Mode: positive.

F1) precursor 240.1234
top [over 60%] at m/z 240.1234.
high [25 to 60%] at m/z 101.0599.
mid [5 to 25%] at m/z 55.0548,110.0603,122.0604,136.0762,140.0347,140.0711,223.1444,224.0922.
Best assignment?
Composition C12H18NO4+; not identified further. RT = 0.5 min.
Peaks: 240.1234 precursor; 224.0922 C11H14NO4+ (loss of CH4); 140.0711 C7H10NO2+; 140.0347 C6H6NO3+; 136.0762 C8H10NO+; 122.0604 C7H8NO+; 110.0603 C6H8NO+; 101.0599 C5H9O2+; 55.0548 C4H7+

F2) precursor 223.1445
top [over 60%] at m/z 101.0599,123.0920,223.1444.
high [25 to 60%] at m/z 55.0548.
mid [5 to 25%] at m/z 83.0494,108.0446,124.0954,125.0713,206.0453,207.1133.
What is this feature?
Composition C12H19N2O2+; not identified further. RT = 0.5 min.
Peaks: 223.1444 precursor; 207.1133 C11H15N2O2+ (loss of CH4); 125.0713 C6H9N2O+ (loss of C6H10O); 123.0920 C7H11N2+; 108.0446 C6H6NO+; 101.0599 C5H9O2+; 83.0494 C5H7O+; 55.0548 C4H7+

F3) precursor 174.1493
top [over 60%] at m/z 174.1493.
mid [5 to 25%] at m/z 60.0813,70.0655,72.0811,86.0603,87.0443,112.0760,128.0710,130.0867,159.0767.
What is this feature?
Composition C9H20NO2+; not identified further. RT = 0.4 min.
Peaks: 174.1493 precursor; 130.0867 C6H12NO2+ (loss of C3H8); 112.0760 C6H10NO+ (loss of C3H10O); 87.0443 C4H7O2+ (loss of C5H13N); 86.0603 C4H8NO+ (loss of C5H12O); 72.0811 C4H10N+; 70.0655 C4H8N+; 60.0813 C3H10N+

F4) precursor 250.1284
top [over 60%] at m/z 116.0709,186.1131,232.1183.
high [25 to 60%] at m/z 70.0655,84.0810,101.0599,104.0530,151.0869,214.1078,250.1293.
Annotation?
Ion formula probably C10H20NO6+. RT = 0.3 min.
Peaks: 250.1293 precursor; 232.1183 C10H18NO5+ (loss of H2O); 214.1078 C10H16NO4+ (loss of 2 H2O); 186.1131 C9H16NO3+ (loss of CH2O2 + H2O); 116.0709 C5H10NO2+; 101.0599 C5H9O2+; 84.0810 C5H10N+; 70.0655 C4H8N+

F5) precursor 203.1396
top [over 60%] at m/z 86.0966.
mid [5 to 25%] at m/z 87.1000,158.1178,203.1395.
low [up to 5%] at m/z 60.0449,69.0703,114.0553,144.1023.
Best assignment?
Likely formula C9H18N2O3 ([M+H]+, ion C9H19N2O3+). RT = 0.4 min.
Peaks: 203.1395 precursor; 158.1178 C8H16NO2+ (loss of CH3NO); 86.0966 C5H12N+
Ranked candidates for C9H18N2O3 [M+H]+: 23% Ala-Ile, CCC(C)C(NC(=O)C(C)N)C(=O)O; 4% Ala-Leu, CC(C)CC(NC(=O)C(C)N)C(=O)O; 73% not listed

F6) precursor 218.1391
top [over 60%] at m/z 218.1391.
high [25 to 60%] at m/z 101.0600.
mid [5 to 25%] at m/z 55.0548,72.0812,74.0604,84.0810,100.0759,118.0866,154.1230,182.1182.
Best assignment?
Composition C10H20NO4+; not identified further. RT = 0.4 min.
Peaks: 218.1391 precursor; 182.1182 C10H16NO2+ (loss of 2 H2O); 154.1230 C9H16NO+ (loss of CH2O2 + H2O); 118.0866 C5H12NO2+; 101.0600 C5H9O2+; 100.0759 C5H10NO+; 84.0810 C5H10N+; 74.0604 C3H8NO+; 72.0812 C4H10N+; 55.0548 C4H7+

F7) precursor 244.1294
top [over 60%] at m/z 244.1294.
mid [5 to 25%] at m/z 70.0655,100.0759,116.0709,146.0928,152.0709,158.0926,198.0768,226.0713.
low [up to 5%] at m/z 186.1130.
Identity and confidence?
Composition C10H18N3O4+; not identified further. RT = 0.5 min.
Peaks: 244.1294 precursor; 198.0768 C9H12NO4+ (loss of CH6N2); 186.1130 C9H16NO3+ (loss of CH2N2O); 158.0926 C6H12N3O2+ (loss of C4H6O2); 152.0709 C8H10NO2+ (loss of C2H8N2O2); 146.0928 C5H12N3O2+ (loss of C5H6O2); 116.0709 C5H10NO2+; 100.0759 C5H10NO+; 70.0655 C4H8N+

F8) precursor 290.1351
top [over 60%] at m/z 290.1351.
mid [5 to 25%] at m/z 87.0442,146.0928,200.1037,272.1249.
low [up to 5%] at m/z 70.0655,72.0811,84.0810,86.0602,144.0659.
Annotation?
Composition C11H20N3O6+; not identified further. RT = 0.3 min.
Peaks: 290.1351 precursor; 272.1249 C11H18N3O5+ (loss of H2O); 200.1037 C8H14N3O3+ (loss of C3H6O3); 146.0928 C5H12N3O2+; 144.0659 C6H10NO3+; 87.0442 C4H7O2+; 86.0602 C4H8NO+; 84.0810 C5H10N+; 72.0811 C4H10N+; 70.0655 C4H8N+

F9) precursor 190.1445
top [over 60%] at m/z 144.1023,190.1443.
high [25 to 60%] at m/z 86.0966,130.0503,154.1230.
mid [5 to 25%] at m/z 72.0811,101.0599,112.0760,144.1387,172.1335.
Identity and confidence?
Likely formula C9H19NO3 ([M+H]+, ion C9H20NO3+). RT = 0.4 min.
Peaks: 190.1443 precursor; 172.1335 C9H18NO2+ (loss of H2O); 154.1230 C9H16NO+ (loss of 2 H2O); 144.1387 C8H18NO+ (loss of CH2O2); 144.1023 C7H14NO2+ (loss of C2H6O); 112.0760 C6H10NO+ (loss of C3H10O2); 101.0599 C5H9O2+ (loss of C4H11NO); 86.0966 C5H12N+; 72.0811 C4H10N+

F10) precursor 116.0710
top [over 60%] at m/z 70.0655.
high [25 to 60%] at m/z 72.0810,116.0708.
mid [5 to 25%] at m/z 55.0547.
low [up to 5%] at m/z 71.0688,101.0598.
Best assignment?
Likely formula C5H9NO2 ([M+H]+, ion C5H10NO2+). Likely class: Carboxylic acids and derivatives. RT = 0.3 min.
Peaks: 116.0708 precursor; 72.0810 C4H10N+ (loss of CO2); 70.0655 C4H8N+ (loss of CH2O2); 55.0547 C4H7+ (loss of CH3NO2)
Ranked candidates for C5H9NO2 [M+H]+: 33% Proline, O=C(O)C1CCCN1; 4% 2-imino-3-methylbutanoic acid, CC(C)C(=N)C(=O)O; 3% 2-(prop-1-enylamino)acetic acid, CC=CNCC(=O)O; 60% not listed

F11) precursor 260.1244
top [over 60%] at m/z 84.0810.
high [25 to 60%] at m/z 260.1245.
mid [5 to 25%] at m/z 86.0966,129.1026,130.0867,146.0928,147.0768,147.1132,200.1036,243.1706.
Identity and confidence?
Likely formula C10H17N3O5 ([M+H]+, ion C10H18N3O5+). RT = 0.3 min.
Peaks: 260.1245 precursor; 200.1036 C8H14N3O3+ (loss of C2H4O2); 147.1132 C6H15N2O2+; 147.0768 C5H11N2O3+; 146.0928 C5H12N3O2+; 130.0867 C6H12NO2+; 129.1026 C6H13N2O+; 86.0966 C5H12N+; 84.0810 C5H10N+

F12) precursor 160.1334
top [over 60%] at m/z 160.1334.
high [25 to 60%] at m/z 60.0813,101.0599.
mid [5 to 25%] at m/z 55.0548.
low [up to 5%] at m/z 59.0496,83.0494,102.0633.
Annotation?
Composition C8H18NO2+; not identified further. RT = 0.3 min.
Peaks: 160.1334 precursor; 101.0599 C5H9O2+ (loss of C3H9N); 83.0494 C5H7O+ (loss of C3H11NO); 60.0813 C3H10N+; 55.0548 C4H7+

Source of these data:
Sample origin: Homo sapiens
Instrument: Q Exactive
Run details: material form: lyophilized; material: feces; extract: methanol-water (1:1); treatment: vegan diet; method: Q Exactive, C18 reverse phase, positive mode
Data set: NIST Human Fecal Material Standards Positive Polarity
